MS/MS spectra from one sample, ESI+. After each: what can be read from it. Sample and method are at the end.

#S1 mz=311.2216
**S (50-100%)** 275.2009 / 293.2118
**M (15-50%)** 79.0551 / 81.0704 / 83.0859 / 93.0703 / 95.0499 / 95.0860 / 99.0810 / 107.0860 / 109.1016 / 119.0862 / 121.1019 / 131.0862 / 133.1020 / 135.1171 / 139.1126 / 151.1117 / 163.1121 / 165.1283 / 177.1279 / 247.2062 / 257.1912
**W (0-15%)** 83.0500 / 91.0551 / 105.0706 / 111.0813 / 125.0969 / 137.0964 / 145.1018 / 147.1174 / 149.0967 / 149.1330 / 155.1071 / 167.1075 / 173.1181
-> Composition C18H31O4+; not identified further. Estimated probability 1.00. Retention time: 5.5 min.
Peaks: 79.0551: C6H7+; 81.0704: C6H9+; 83.0500: C5H7O+; 83.0859: C6H11+; 91.0551: C7H7+; 93.0703: C7H9+; 95.0499: C6H7O+; 95.0860: C7H11+; 99.0810: C6H11O+; 105.0706: C8H9+; 107.0860: C8H11+; 109.1016: C8H13+; 111.0813: C7H11O+; 119.0862: C9H11+ (loss of C9H20O4); 125.0969: C8H13O+ (loss of C10H18O3); 131.0862: C10H11+ (loss of C8H20O4); 135.1171: C10H15+ (loss of C8H16O4); 137.0964: C9H13O+ (loss of C9H18O3); 139.1126: C9H15O+ (loss of C9H16O3); 145.1018: C11H13+ (loss of C7H18O4); 147.1174: C11H15+ (loss of C7H16O4); 149.0967: C10H13O+ (loss of C8H18O3); 149.1330: C11H17+ (loss of C7H14O4); 151.1117: C10H15O+ (loss of C8H16O3); 155.1071: C9H15O2+ (loss of C9H16O2); 163.1121: C11H15O+ (loss of C7H16O3); 165.1283: C11H17O+ (loss of C7H14O3); 167.1075: C10H15O2+ (loss of C8H16O2); 173.1181: C9H17O3+ (loss of C9H14O); 177.1279: C12H17O+ (loss of C6H14O3); 247.2062: C17H27O+ (loss of CH2O2 + H2O); 257.1912: C18H25O+ (loss of 3 H2O); 275.2009: C18H27O2+ (loss of 2 H2O); 293.2118: C18H29O3+ (loss of H2O)

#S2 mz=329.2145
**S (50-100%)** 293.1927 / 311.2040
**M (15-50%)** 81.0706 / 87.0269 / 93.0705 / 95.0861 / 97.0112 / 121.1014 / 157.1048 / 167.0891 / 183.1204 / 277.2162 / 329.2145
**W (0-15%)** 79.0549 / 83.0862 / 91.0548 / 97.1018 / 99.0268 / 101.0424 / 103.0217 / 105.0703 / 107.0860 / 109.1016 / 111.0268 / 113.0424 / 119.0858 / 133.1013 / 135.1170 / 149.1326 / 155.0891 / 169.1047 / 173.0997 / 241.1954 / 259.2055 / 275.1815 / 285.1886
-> Composition C18H33O3S+; not identified further. Estimated probability 0.91. Retention time: 5.6 min.
Peaks: 79.0549: C6H7+; 81.0706: C6H9+; 83.0862: C6H11+; 87.0269: C4H7S+; 91.0548: C7H7+; 93.0705: C7H9+; 95.0861: C7H11+; 97.0112: C5H5S+; 97.1018: C7H13+; 99.0268: C5H7S+; 101.0424: C5H9S+; 103.0217: C4H7OS+; 105.0703: C8H9+; 107.0860: C8H11+; 109.1016: C8H13+; 111.0268: C6H7S+; 113.0424: C6H9S+; 119.0858: C9H11+; 135.1170: C10H15+ (loss of C8H18O3S); 149.1326: C11H17+ (loss of C7H16O3S); 155.0891: C9H15S+ (loss of C9H18O3); 157.1048: C9H17S+ (loss of C9H16O3); 167.0891: C10H15S+ (loss of C8H18O3); 169.1047: C10H17S+ (loss of C8H16O3); 173.0997: C9H17OS+ (loss of C9H16O2); 183.1204: C11H19S+ (loss of C7H14O3); 241.1954: C18H25+ (loss of H8O3S); 259.2055: C18H27O+ (loss of H6O2S); 277.2162: C18H29O2+ (loss of H4OS); 285.1886: C16H29O2S+ (loss of C2H4O); 311.2040: C18H31O2S+ (loss of H2O); 329.2145: precursor

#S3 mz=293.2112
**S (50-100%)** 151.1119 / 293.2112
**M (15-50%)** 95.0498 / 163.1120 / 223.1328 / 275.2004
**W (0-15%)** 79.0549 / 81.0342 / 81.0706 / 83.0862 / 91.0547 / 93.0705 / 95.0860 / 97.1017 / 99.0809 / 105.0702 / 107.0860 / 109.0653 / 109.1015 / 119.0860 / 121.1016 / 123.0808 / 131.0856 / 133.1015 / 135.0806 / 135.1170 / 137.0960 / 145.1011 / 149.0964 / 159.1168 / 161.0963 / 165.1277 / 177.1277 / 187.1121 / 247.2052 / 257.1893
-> Composition C18H29O3+; not identified further. Estimated probability 1.00. Retention time: 5.5 min.
Peaks: 79.0549: C6H7+; 81.0342: C5H5O+; 81.0706: C6H9+; 83.0862: C6H11+; 91.0547: C7H7+; 93.0705: C7H9+; 95.0498: C6H7O+ (loss of C12H22O2); 95.0860: C7H11+ (loss of C11H18O3); 97.1017: C7H13+ (loss of C11H16O3); 99.0809: C6H11O+ (loss of C12H18O2); 105.0702: C8H9+ (loss of C10H20O3); 107.0860: C8H11+ (loss of C10H18O3); 109.0653: C7H9O+ (loss of C11H20O2); 109.1015: C8H13+ (loss of C10H16O3); 119.0860: C9H11+ (loss of C9H18O3); 123.0808: C8H11O+ (loss of C10H18O2); 131.0856: C10H11+ (loss of C8H18O3); 135.0806: C9H11O+ (loss of C9H18O2); 135.1170: C10H15+ (loss of C8H14O3); 137.0960: C9H13O+ (loss of C9H16O2); 145.1011: C11H13+ (loss of C7H16O3); 149.0964: C10H13O+ (loss of C8H16O2); 151.1119: C10H15O+ (loss of C8H14O2); 159.1168: C12H15+ (loss of C6H14O3); 161.0963: C11H13O+ (loss of C7H16O2); 163.1120: C11H15O+ (loss of C7H14O2); 165.1277: C11H17O+ (loss of C7H12O2); 177.1277: C12H17O+ (loss of C6H12O2); 223.1328: C13H19O3+ (loss of C5H10); 275.2004: C18H27O2+ (loss of H2O); 293.2112: precursor

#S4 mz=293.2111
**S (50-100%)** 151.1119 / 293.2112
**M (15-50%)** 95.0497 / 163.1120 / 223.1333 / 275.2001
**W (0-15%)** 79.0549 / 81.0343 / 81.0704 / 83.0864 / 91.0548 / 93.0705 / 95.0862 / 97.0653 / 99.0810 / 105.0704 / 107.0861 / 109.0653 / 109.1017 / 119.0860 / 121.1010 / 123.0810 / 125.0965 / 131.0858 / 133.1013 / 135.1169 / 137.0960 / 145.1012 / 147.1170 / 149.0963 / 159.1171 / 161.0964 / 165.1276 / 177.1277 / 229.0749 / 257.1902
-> Composition C18H29O3+; not identified further. Estimated probability 1.00. Retention time: 5.5 min.
Peaks: 79.0549: C6H7+; 81.0343: C5H5O+; 81.0704: C6H9+; 83.0864: C6H11+; 91.0548: C7H7+; 93.0705: C7H9+; 95.0497: C6H7O+ (loss of C12H22O2); 95.0862: C7H11+ (loss of C11H18O3); 97.0653: C6H9O+ (loss of C12H20O2); 99.0810: C6H11O+ (loss of C12H18O2); 105.0704: C8H9+ (loss of C10H20O3); 107.0861: C8H11+ (loss of C10H18O3); 109.0653: C7H9O+ (loss of C11H20O2); 109.1017: C8H13+ (loss of C10H16O3); 119.0860: C9H11+ (loss of C9H18O3); 123.0810: C8H11O+ (loss of C10H18O2); 125.0965: C8H13O+ (loss of C10H16O2); 131.0858: C10H11+ (loss of C8H18O3); 135.1169: C10H15+ (loss of C8H14O3); 137.0960: C9H13O+ (loss of C9H16O2); 145.1012: C11H13+ (loss of C7H16O3); 147.1170: C11H15+ (loss of C7H14O3); 149.0963: C10H13O+ (loss of C8H16O2); 151.1119: C10H15O+ (loss of C8H14O2); 159.1171: C12H15+ (loss of C6H14O3); 161.0964: C11H13O+ (loss of C7H16O2); 163.1120: C11H15O+ (loss of C7H14O2); 165.1276: C11H17O+ (loss of C7H12O2); 177.1277: C12H17O+ (loss of C6H12O2); 223.1333: C13H19O3+ (loss of C5H10); 257.1902: C18H25O+ (loss of 2 H2O); 293.2112: precursor

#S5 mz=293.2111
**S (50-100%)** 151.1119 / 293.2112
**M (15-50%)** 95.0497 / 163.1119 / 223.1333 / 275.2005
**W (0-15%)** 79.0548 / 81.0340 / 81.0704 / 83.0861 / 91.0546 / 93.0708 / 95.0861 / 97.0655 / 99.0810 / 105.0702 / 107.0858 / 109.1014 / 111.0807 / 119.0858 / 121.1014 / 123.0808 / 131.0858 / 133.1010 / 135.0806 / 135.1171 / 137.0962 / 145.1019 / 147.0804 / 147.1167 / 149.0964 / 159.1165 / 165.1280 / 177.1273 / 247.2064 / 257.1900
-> Composition C18H29O3+; not identified further. Estimated probability 1.00. Retention time: 5.8 min.
Peaks: 79.0548: C6H7+; 81.0340: C5H5O+; 81.0704: C6H9+; 83.0861: C6H11+; 91.0546: C7H7+; 93.0708: C7H9+; 95.0497: C6H7O+ (loss of C12H22O2); 95.0861: C7H11+ (loss of C11H18O3); 97.0655: C6H9O+ (loss of C12H20O2); 99.0810: C6H11O+ (loss of C12H18O2); 105.0702: C8H9+ (loss of C10H20O3); 107.0858: C8H11+ (loss of C10H18O3); 109.1014: C8H13+ (loss of C10H16O3); 111.0807: C7H11O+ (loss of C11H18O2); 119.0858: C9H11+ (loss of C9H18O3); 123.0808: C8H11O+ (loss of C10H18O2); 131.0858: C10H11+ (loss of C8H18O3); 135.0806: C9H11O+ (loss of C9H18O2); 135.1171: C10H15+ (loss of C8H14O3); 137.0962: C9H13O+ (loss of C9H16O2); 145.1019: C11H13+ (loss of C7H16O3); 147.0804: C10H11O+ (loss of C8H18O2); 147.1167: C11H15+ (loss of C7H14O3); 149.0964: C10H13O+ (loss of C8H16O2); 151.1119: C10H15O+ (loss of C8H14O2); 159.1165: C12H15+ (loss of C6H14O3); 163.1119: C11H15O+ (loss of C7H14O2); 165.1280: C11H17O+ (loss of C7H12O2); 177.1273: C12H17O+ (loss of C6H12O2); 223.1333: C13H19O3+ (loss of C5H10); 247.2064: C17H27O+ (loss of CH2O2); 257.1900: C18H25O+ (loss of 2 H2O); 275.2005: C18H27O2+ (loss of H2O); 293.2112: precursor

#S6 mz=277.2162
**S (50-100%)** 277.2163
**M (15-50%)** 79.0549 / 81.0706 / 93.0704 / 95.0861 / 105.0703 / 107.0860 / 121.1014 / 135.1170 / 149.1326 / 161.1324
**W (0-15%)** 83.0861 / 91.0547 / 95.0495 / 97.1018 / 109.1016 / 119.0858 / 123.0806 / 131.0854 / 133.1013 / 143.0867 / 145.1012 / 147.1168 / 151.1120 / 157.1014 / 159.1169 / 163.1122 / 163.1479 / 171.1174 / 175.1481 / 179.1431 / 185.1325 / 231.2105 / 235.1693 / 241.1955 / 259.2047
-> Composition C18H29O2+; not identified further. Estimated probability 1.00. Retention time: 5.7 min.
Peaks: 79.0549: C6H7+ (loss of C12H22O2); 81.0706: C6H9+ (loss of C12H20O2); 83.0861: C6H11+ (loss of C12H18O2); 91.0547: C7H7+ (loss of C11H22O2); 93.0704: C7H9+ (loss of C11H20O2); 95.0495: C6H7O+ (loss of C12H22O); 95.0861: C7H11+ (loss of C11H18O2); 97.1018: C7H13+ (loss of C11H16O2); 105.0703: C8H9+ (loss of C10H20O2); 107.0860: C8H11+ (loss of C10H18O2); 109.1016: C8H13+ (loss of C10H16O2); 119.0858: C9H11+ (loss of C9H18O2); 123.0806: C8H11O+ (loss of C10H18O); 131.0854: C10H11+ (loss of C8H18O2); 135.1170: C10H15+ (loss of C8H14O2); 143.0867: C11H11+ (loss of C7H18O2); 145.1012: C11H13+ (loss of C7H16O2); 147.1168: C11H15+ (loss of C7H14O2); 149.1326: C11H17+ (loss of C7H12O2); 151.1120: C10H15O+ (loss of C8H14O); 159.1169: C12H15+ (loss of C6H14O2); 161.1324: C12H17+ (loss of C6H12O2); 163.1122: C11H15O+ (loss of C7H14O); 163.1479: C12H19+ (loss of C6H10O2); 175.1481: C13H19+ (loss of C5H10O2); 179.1431: C12H19O+ (loss of C6H10O); 231.2105: C17H27+ (loss of CH2O2); 235.1693: C15H23O2+ (loss of C3H6); 241.1955: C18H25+ (loss of 2 H2O); 277.2163: precursor

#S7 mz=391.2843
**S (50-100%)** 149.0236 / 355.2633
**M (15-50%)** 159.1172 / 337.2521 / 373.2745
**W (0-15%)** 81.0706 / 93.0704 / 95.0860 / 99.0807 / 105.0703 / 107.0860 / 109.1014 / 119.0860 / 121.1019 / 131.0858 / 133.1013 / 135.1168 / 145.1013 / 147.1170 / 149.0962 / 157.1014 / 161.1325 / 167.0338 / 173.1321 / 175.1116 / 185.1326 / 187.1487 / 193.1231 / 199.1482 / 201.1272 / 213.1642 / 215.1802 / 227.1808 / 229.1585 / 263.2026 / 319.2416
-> Composition C24H39O4+; not identified further. Class: Steroids and steroid derivatives. Estimated probability 1.00. Retention time: 5.4 min.
Peaks: 81.0706: C6H9+; 93.0704: C7H9+; 95.0860: C7H11+; 99.0807: C6H11O+; 105.0703: C8H9+; 107.0860: C8H11+; 109.1014: C8H13+; 119.0860: C9H11+; 131.0858: C10H11+; 135.1168: C10H15+; 145.1013: C11H13+; 147.1170: C11H15+; 149.0236: C8H5O3+; 149.0962: C10H13O+; 157.1014: C12H13+; 159.1172: C12H15+; 161.1325: C12H17+; 167.0338: C8H7O4+; 173.1321: C13H17+; 175.1116: C12H15O+; 185.1326: C14H17+; 187.1487: C14H19+; 193.1231: C12H17O2+ (loss of C12H22O2); 199.1482: C15H19+ (loss of C9H20O4); 201.1272: C14H17O+ (loss of C10H22O3); 213.1642: C16H21+ (loss of C8H18O4); 215.1802: C16H23+ (loss of C8H16O4); 227.1808: C17H23+ (loss of C7H16O4); 229.1585: C16H21O+ (loss of C8H18O3); 355.2633: C24H35O2+ (loss of 2 H2O); 373.2745: C24H37O3+ (loss of H2O)

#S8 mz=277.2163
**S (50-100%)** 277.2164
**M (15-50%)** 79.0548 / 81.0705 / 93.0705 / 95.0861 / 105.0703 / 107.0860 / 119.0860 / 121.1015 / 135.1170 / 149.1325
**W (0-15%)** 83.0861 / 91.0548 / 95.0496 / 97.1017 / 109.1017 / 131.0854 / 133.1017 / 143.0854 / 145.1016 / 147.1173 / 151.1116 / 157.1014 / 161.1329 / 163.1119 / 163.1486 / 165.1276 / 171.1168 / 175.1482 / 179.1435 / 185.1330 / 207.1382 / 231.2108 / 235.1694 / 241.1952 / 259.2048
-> Composition C18H29O2+; not identified further. Estimated probability 1.00. Retention time: 5.5 min.
Peaks: 79.0548: C6H7+ (loss of C12H22O2); 81.0705: C6H9+ (loss of C12H20O2); 83.0861: C6H11+ (loss of C12H18O2); 91.0548: C7H7+ (loss of C11H22O2); 93.0705: C7H9+ (loss of C11H20O2); 95.0496: C6H7O+ (loss of C12H22O); 95.0861: C7H11+ (loss of C11H18O2); 97.1017: C7H13+ (loss of C11H16O2); 105.0703: C8H9+ (loss of C10H20O2); 107.0860: C8H11+ (loss of C10H18O2); 109.1017: C8H13+ (loss of C10H16O2); 119.0860: C9H11+ (loss of C9H18O2); 131.0854: C10H11+ (loss of C8H18O2); 135.1170: C10H15+ (loss of C8H14O2); 143.0854: C11H11+ (loss of C7H18O2); 145.1016: C11H13+ (loss of C7H16O2); 147.1173: C11H15+ (loss of C7H14O2); 149.1325: C11H17+ (loss of C7H12O2); 151.1116: C10H15O+ (loss of C8H14O); 161.1329: C12H17+ (loss of C6H12O2); 163.1119: C11H15O+ (loss of C7H14O); 163.1486: C12H19+ (loss of C6H10O2); 165.1276: C11H17O+ (loss of C7H12O); 175.1482: C13H19+ (loss of C5H10O2); 179.1435: C12H19O+ (loss of C6H10O); 207.1382: C13H19O2+ (loss of C5H10); 231.2108: C17H27+ (loss of CH2O2); 235.1694: C15H23O2+ (loss of C3H6); 241.1952: C18H25+ (loss of 2 H2O); 277.2164: precursor

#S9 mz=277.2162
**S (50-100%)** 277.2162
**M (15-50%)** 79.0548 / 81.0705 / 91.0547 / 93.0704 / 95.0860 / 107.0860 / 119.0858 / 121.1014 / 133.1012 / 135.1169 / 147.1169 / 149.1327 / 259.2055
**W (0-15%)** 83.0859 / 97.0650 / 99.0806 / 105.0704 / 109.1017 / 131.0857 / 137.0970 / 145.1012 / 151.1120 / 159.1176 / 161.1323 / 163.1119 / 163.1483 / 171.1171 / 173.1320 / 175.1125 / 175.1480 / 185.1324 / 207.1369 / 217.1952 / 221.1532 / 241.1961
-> Composition C18H29O2+; not identified further. Estimated probability 1.00. Retention time: 5.4 min.
Peaks: 79.0548: C6H7+ (loss of C12H22O2); 81.0705: C6H9+ (loss of C12H20O2); 83.0859: C6H11+ (loss of C12H18O2); 91.0547: C7H7+ (loss of C11H22O2); 93.0704: C7H9+ (loss of C11H20O2); 95.0860: C7H11+ (loss of C11H18O2); 97.0650: C6H9O+ (loss of C12H20O); 99.0806: C6H11O+ (loss of C12H18O); 105.0704: C8H9+ (loss of C10H20O2); 107.0860: C8H11+ (loss of C10H18O2); 109.1017: C8H13+ (loss of C10H16O2); 119.0858: C9H11+ (loss of C9H18O2); 131.0857: C10H11+ (loss of C8H18O2); 135.1169: C10H15+ (loss of C8H14O2); 137.0970: C9H13O+ (loss of C9H16O); 145.1012: C11H13+ (loss of C7H16O2); 147.1169: C11H15+ (loss of C7H14O2); 149.1327: C11H17+ (loss of C7H12O2); 151.1120: C10H15O+ (loss of C8H14O); 159.1176: C12H15+ (loss of C6H14O2); 161.1323: C12H17+ (loss of C6H12O2); 163.1119: C11H15O+ (loss of C7H14O); 163.1483: C12H19+ (loss of C6H10O2); 173.1320: C13H17+ (loss of C5H12O2); 175.1125: C12H15O+ (loss of C6H14O); 175.1480: C13H19+ (loss of C5H10O2); 217.1952: C16H25+ (loss of C2H4O2); 241.1961: C18H25+ (loss of 2 H2O); 259.2055: C18H27O+ (loss of H2O); 277.2162: precursor

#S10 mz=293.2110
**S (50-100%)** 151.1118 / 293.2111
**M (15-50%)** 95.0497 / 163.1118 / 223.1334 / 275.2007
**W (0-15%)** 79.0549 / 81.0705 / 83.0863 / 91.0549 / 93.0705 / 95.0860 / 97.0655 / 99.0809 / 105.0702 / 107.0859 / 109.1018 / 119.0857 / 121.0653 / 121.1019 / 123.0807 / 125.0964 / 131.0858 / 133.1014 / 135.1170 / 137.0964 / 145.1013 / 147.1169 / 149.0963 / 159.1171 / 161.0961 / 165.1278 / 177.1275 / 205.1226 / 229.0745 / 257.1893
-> Composition C18H29O3+; not identified further. Estimated probability 1.00. Retention time: 5.6 min.
Peaks: 79.0549: C6H7+; 81.0705: C6H9+; 83.0863: C6H11+; 91.0549: C7H7+; 93.0705: C7H9+; 95.0497: C6H7O+ (loss of C12H22O2); 95.0860: C7H11+ (loss of C11H18O3); 97.0655: C6H9O+ (loss of C12H20O2); 99.0809: C6H11O+ (loss of C12H18O2); 105.0702: C8H9+ (loss of C10H20O3); 107.0859: C8H11+ (loss of C10H18O3); 109.1018: C8H13+ (loss of C10H16O3); 119.0857: C9H11+ (loss of C9H18O3); 121.0653: C8H9O+ (loss of C10H20O2); 123.0807: C8H11O+ (loss of C10H18O2); 125.0964: C8H13O+ (loss of C10H16O2); 131.0858: C10H11+ (loss of C8H18O3); 135.1170: C10H15+ (loss of C8H14O3); 137.0964: C9H13O+ (loss of C9H16O2); 145.1013: C11H13+ (loss of C7H16O3); 147.1169: C11H15+ (loss of C7H14O3); 149.0963: C10H13O+ (loss of C8H16O2); 151.1118: C10H15O+ (loss of C8H14O2); 159.1171: C12H15+ (loss of C6H14O3); 161.0961: C11H13O+ (loss of C7H16O2); 163.1118: C11H15O+ (loss of C7H14O2); 165.1278: C11H17O+ (loss of C7H12O2); 177.1275: C12H17O+ (loss of C6H12O2); 205.1226: C13H17O2+ (loss of C5H12O); 223.1334: C13H19O3+ (loss of C5H10); 275.2007: C18H27O2+ (loss of H2O); 293.2111: precursor

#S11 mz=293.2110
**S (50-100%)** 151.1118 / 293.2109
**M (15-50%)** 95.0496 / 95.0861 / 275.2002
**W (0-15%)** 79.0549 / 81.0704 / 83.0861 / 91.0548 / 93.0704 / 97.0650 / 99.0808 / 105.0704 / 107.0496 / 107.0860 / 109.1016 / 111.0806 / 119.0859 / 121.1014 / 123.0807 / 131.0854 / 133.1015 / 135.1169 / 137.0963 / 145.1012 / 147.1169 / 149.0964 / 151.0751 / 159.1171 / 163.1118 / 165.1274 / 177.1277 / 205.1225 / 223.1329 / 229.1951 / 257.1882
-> Composition C18H29O3+; not identified further. Estimated probability 1.00. Retention time: 5.4 min.
Peaks: 79.0549: C6H7+; 81.0704: C6H9+; 83.0861: C6H11+; 91.0548: C7H7+; 93.0704: C7H9+; 95.0496: C6H7O+ (loss of C12H22O2); 95.0861: C7H11+ (loss of C11H18O3); 97.0650: C6H9O+ (loss of C12H20O2); 99.0808: C6H11O+ (loss of C12H18O2); 105.0704: C8H9+ (loss of C10H20O3); 107.0496: C7H7O+ (loss of C11H22O2); 107.0860: C8H11+ (loss of C10H18O3); 109.1016: C8H13+ (loss of C10H16O3); 111.0806: C7H11O+ (loss of C11H18O2); 119.0859: C9H11+ (loss of C9H18O3); 123.0807: C8H11O+ (loss of C10H18O2); 131.0854: C10H11+ (loss of C8H18O3); 135.1169: C10H15+ (loss of C8H14O3); 137.0963: C9H13O+ (loss of C9H16O2); 145.1012: C11H13+ (loss of C7H16O3); 147.1169: C11H15+ (loss of C7H14O3); 149.0964: C10H13O+ (loss of C8H16O2); 151.0751: C9H11O2+ (loss of C9H18O); 151.1118: C10H15O+ (loss of C8H14O2); 159.1171: C12H15+ (loss of C6H14O3); 163.1118: C11H15O+ (loss of C7H14O2); 165.1274: C11H17O+ (loss of C7H12O2); 177.1277: C12H17O+ (loss of C6H12O2); 205.1225: C13H17O2+ (loss of C5H12O); 223.1329: C13H19O3+ (loss of C5H10); 229.1951: C17H25+ (loss of CH2O2 + H2O); 293.2109: precursor

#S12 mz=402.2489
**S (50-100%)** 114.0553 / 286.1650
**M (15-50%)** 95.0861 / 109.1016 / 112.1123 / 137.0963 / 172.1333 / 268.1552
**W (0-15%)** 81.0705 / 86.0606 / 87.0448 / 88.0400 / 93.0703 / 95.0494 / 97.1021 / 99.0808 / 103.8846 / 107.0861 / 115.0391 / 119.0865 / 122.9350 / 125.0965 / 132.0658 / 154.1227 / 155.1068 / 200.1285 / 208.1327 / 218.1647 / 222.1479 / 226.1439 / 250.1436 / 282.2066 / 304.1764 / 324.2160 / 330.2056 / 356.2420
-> Best ion formula, uncertain: C20H36NO7+. Another ion of the same compound would help confirm this. Estimated probability 0.52. Retention time: 5.3 min.
Peaks: 86.0606: C4H8NO+; 87.0448: C4H7O2+; 88.0400: C3H6NO2+; 93.0703: C7H9+; 95.0861: C7H11+; 109.1016: C8H13+; 112.1123: C7H14N+; 114.0553: C5H8NO2+; 115.0391: C5H7O3+; 119.0865: C9H11+; 132.0658: C5H10NO3+; 137.0963: C9H13O+; 154.1227: C9H16NO+; 155.1068: C9H15O2+; 172.1333: C9H18NO2+; 226.1439: C12H20NO3+ (loss of C8H16O4); 268.1552: C14H22NO4+ (loss of C6H14O3); 286.1650: C14H24NO5+ (loss of C6H12O2)

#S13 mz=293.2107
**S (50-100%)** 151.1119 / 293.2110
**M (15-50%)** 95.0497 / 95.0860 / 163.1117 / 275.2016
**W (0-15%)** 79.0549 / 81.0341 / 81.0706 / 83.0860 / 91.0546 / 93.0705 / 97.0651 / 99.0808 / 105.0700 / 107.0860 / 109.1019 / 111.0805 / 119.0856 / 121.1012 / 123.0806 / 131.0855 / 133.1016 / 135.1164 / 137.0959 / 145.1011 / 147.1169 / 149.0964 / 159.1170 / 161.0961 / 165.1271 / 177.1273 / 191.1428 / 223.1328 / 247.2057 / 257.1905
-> Composition C18H29O3+; not identified further. Estimated probability 1.00. Retention time: 5.7 min.
Peaks: 79.0549: C6H7+; 81.0341: C5H5O+; 81.0706: C6H9+; 83.0860: C6H11+; 91.0546: C7H7+; 93.0705: C7H9+; 95.0497: C6H7O+ (loss of C12H22O2); 95.0860: C7H11+ (loss of C11H18O3); 97.0651: C6H9O+ (loss of C12H20O2); 99.0808: C6H11O+ (loss of C12H18O2); 105.0700: C8H9+ (loss of C10H20O3); 107.0860: C8H11+ (loss of C10H18O3); 109.1019: C8H13+ (loss of C10H16O3); 111.0805: C7H11O+ (loss of C11H18O2); 119.0856: C9H11+ (loss of C9H18O3); 123.0806: C8H11O+ (loss of C10H18O2); 131.0855: C10H11+ (loss of C8H18O3); 135.1164: C10H15+ (loss of C8H14O3); 137.0959: C9H13O+ (loss of C9H16O2); 145.1011: C11H13+ (loss of C7H16O3); 147.1169: C11H15+ (loss of C7H14O3); 149.0964: C10H13O+ (loss of C8H16O2); 151.1119: C10H15O+ (loss of C8H14O2); 159.1170: C12H15+ (loss of C6H14O3); 161.0961: C11H13O+ (loss of C7H16O2); 163.1117: C11H15O+ (loss of C7H14O2); 165.1271: C11H17O+ (loss of C7H12O2); 177.1273: C12H17O+ (loss of C6H12O2); 191.1428: C13H19O+ (loss of C5H10O2); 223.1328: C13H19O3+ (loss of C5H10); 247.2057: C17H27O+ (loss of CH2O2); 257.1905: C18H25O+ (loss of 2 H2O); 275.2016: C18H27O2+ (loss of H2O); 293.2110: precursor

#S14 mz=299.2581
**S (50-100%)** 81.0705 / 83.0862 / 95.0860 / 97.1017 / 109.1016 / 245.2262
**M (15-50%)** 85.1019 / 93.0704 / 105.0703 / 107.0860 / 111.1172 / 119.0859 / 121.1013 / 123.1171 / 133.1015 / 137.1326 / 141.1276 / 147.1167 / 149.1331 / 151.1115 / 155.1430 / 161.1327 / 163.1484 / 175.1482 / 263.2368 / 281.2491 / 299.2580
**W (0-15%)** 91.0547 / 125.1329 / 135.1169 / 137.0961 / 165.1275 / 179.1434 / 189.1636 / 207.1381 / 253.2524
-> Composition C18H35O3+; not identified further. Estimated probability 1.00. Retention time: 5.8 min.
Peaks: 81.0705: C6H9+; 83.0862: C6H11+; 85.1019: C6H13+; 91.0547: C7H7+; 93.0704: C7H9+; 95.0860: C7H11+; 97.1017: C7H13+; 105.0703: C8H9+ (loss of C10H26O3); 107.0860: C8H11+ (loss of C10H24O3); 109.1016: C8H13+ (loss of C10H22O3); 111.1172: C8H15+ (loss of C10H20O3); 119.0859: C9H11+ (loss of C9H24O3); 123.1171: C9H15+ (loss of C9H20O3); 125.1329: C9H17+ (loss of C9H18O3); 135.1169: C10H15+ (loss of C8H20O3); 137.0961: C9H13O+ (loss of C9H22O2); 137.1326: C10H17+ (loss of C8H18O3); 141.1276: C9H17O+ (loss of C9H18O2); 147.1167: C11H15+ (loss of C7H20O3); 149.1331: C11H17+ (loss of C7H18O3); 151.1115: C10H15O+ (loss of C8H20O2); 155.1430: C10H19O+ (loss of C8H16O2); 161.1327: C12H17+ (loss of C6H18O3); 163.1484: C12H19+ (loss of C6H16O3); 245.2262: C18H29+ (loss of 3 H2O); 253.2524: C17H33O+ (loss of CH2O2); 263.2368: C18H31O+ (loss of 2 H2O); 281.2491: C18H33O2+ (loss of H2O); 299.2580: precursor

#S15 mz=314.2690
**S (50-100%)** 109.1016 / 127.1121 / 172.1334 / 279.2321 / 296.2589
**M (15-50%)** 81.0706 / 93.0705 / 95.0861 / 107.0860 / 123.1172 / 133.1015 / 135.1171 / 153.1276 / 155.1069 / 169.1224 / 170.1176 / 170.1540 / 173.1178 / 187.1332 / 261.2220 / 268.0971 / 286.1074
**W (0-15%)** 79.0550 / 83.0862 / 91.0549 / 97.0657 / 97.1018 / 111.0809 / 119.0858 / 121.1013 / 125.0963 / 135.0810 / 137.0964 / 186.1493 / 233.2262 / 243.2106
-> Composition C18H36NO3+; not identified further. Class: Fatty Acyls. Estimated probability 1.00. Retention time: 5.4 min.
Peaks: 79.0550: C6H7+; 81.0706: C6H9+; 83.0862: C6H11+; 91.0549: C7H7+; 93.0705: C7H9+; 95.0861: C7H11+; 97.0657: C6H9O+; 97.1018: C7H13+; 107.0860: C8H11+; 109.1016: C8H13+; 111.0809: C7H11O+; 119.0858: C9H11+ (loss of C9H25NO3); 123.1172: C9H15+ (loss of C9H21NO3); 125.0963: C8H13O+ (loss of C10H23NO2); 127.1121: C8H15O+ (loss of C10H21NO2); 135.0810: C9H11O+ (loss of C9H25NO2); 135.1171: C10H15+ (loss of C8H21NO3); 137.0964: C9H13O+ (loss of C9H23NO2); 153.1276: C10H17O+ (loss of C8H19NO2); 155.1069: C9H15O2+ (loss of C9H21NO); 169.1224: C10H17O2+ (loss of C8H19NO); 170.1176: C9H16NO2+ (loss of C9H20O); 170.1540: C10H20NO+ (loss of C8H16O2); 172.1334: C9H18NO2+ (loss of C9H18O); 173.1178: C9H17O3+ (loss of C9H19N); 186.1493: C10H20NO2+ (loss of C8H16O); 187.1332: C10H19O3+ (loss of C8H17N); 233.2262: C17H29+ (loss of CH7NO3); 243.2106: C18H27+ (loss of H9NO3); 261.2220: C18H29O+ (loss of 2 H2O + NH3); 279.2321: C18H31O2+ (loss of H2O + NH3); 296.2589: C18H34NO2+ (loss of H2O)

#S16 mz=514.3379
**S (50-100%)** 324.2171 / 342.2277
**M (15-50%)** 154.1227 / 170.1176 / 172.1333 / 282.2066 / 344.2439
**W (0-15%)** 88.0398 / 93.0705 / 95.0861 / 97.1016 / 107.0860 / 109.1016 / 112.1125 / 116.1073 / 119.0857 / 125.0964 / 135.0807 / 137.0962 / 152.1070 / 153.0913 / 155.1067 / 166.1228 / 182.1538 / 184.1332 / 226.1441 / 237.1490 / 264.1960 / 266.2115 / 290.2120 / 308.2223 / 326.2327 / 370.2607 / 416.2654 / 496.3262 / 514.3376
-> Formula only (level 4): C27H47NO8, [M+H]+. Retention time: 5.6 min.
Peaks: 95.0861: C7H11+; 109.1016: C8H13+; 112.1125: C7H14N+; 116.1073: C6H14NO+; 125.0964: C8H13O+; 137.0962: C9H13O+; 154.1227: C9H16NO+; 155.1067: C9H15O2+; 170.1176: C9H16NO2+; 172.1333: C9H18NO2+; 184.1332: C10H18NO2+; 226.1441: C12H20NO3+; 237.1490: C14H21O3+; 264.1960: C16H26NO2+; 282.2066: C16H28NO3+; 308.2223: C18H30NO3+; 324.2171: C18H30NO4+ (loss of C9H18O4); 326.2327: C18H32NO4+ (loss of C9H16O4); 342.2277: C18H32NO5+ (loss of C9H16O3); 344.2439: C18H34NO5+ (loss of C9H14O3); 514.3376: precursor

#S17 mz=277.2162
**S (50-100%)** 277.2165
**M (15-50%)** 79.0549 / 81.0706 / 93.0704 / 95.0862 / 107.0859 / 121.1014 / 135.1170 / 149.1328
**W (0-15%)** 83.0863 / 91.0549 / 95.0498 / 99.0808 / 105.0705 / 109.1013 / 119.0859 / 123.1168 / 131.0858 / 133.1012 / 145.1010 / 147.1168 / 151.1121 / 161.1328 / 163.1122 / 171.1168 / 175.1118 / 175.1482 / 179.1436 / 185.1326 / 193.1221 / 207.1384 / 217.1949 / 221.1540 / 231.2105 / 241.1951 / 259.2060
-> Composition C18H29O2+; not identified further. Estimated probability 1.00. Retention time: 5.6 min.
Peaks: 79.0549: C6H7+ (loss of C12H22O2); 81.0706: C6H9+ (loss of C12H20O2); 83.0863: C6H11+ (loss of C12H18O2); 91.0549: C7H7+ (loss of C11H22O2); 93.0704: C7H9+ (loss of C11H20O2); 95.0498: C6H7O+ (loss of C12H22O); 95.0862: C7H11+ (loss of C11H18O2); 99.0808: C6H11O+ (loss of C12H18O); 105.0705: C8H9+ (loss of C10H20O2); 107.0859: C8H11+ (loss of C10H18O2); 109.1013: C8H13+ (loss of C10H16O2); 119.0859: C9H11+ (loss of C9H18O2); 123.1168: C9H15+ (loss of C9H14O2); 131.0858: C10H11+ (loss of C8H18O2); 135.1170: C10H15+ (loss of C8H14O2); 145.1010: C11H13+ (loss of C7H16O2); 147.1168: C11H15+ (loss of C7H14O2); 149.1328: C11H17+ (loss of C7H12O2); 151.1121: C10H15O+ (loss of C8H14O); 161.1328: C12H17+ (loss of C6H12O2); 163.1122: C11H15O+ (loss of C7H14O); 175.1118: C12H15O+ (loss of C6H14O); 175.1482: C13H19+ (loss of C5H10O2); 179.1436: C12H19O+ (loss of C6H10O); 193.1221: C12H17O2+ (loss of C6H12); 207.1384: C13H19O2+ (loss of C5H10); 217.1949: C16H25+ (loss of C2H4O2); 221.1540: C14H21O2+ (loss of C4H8); 231.2105: C17H27+ (loss of CH2O2); 241.1951: C18H25+ (loss of 2 H2O); 259.2060: C18H27O+ (loss of H2O); 277.2165: precursor

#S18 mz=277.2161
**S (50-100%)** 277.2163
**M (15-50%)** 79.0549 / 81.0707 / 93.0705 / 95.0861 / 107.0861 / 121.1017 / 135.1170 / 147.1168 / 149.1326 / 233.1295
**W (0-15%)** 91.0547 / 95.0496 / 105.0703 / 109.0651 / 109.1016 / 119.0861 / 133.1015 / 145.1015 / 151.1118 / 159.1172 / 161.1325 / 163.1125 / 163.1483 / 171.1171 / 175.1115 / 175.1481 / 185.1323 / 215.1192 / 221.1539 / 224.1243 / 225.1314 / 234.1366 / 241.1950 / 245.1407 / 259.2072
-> Composition C18H29O2+; not identified further. Estimated probability 1.00. Retention time: 5.8 min.
Peaks: 79.0549: C6H7+ (loss of C12H22O2); 81.0707: C6H9+ (loss of C12H20O2); 91.0547: C7H7+ (loss of C11H22O2); 93.0705: C7H9+ (loss of C11H20O2); 95.0496: C6H7O+ (loss of C12H22O); 95.0861: C7H11+ (loss of C11H18O2); 105.0703: C8H9+ (loss of C10H20O2); 107.0861: C8H11+ (loss of C10H18O2); 109.0651: C7H9O+ (loss of C11H20O); 109.1016: C8H13+ (loss of C10H16O2); 119.0861: C9H11+ (loss of C9H18O2); 135.1170: C10H15+ (loss of C8H14O2); 145.1015: C11H13+ (loss of C7H16O2); 147.1168: C11H15+ (loss of C7H14O2); 149.1326: C11H17+ (loss of C7H12O2); 151.1118: C10H15O+ (loss of C8H14O); 159.1172: C12H15+ (loss of C6H14O2); 161.1325: C12H17+ (loss of C6H12O2); 163.1125: C11H15O+ (loss of C7H14O); 163.1483: C12H19+ (loss of C6H10O2); 175.1115: C12H15O+ (loss of C6H14O); 175.1481: C13H19+ (loss of C5H10O2); 221.1539: C14H21O2+ (loss of C4H8); 241.1950: C18H25+ (loss of 2 H2O); 259.2072: C18H27O+ (loss of H2O); 277.2163: precursor

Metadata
Organism: Mus musculus
Acquired on: Q Exactive
Method: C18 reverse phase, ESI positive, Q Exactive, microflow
Material: feces
Health: healthy
Time: day 61
Extract: methanol-water (4:1)
Treatment: iron-supplemented diet (0.6% Fe)
Study: 09182020 Mouse diet study microflow
Accession: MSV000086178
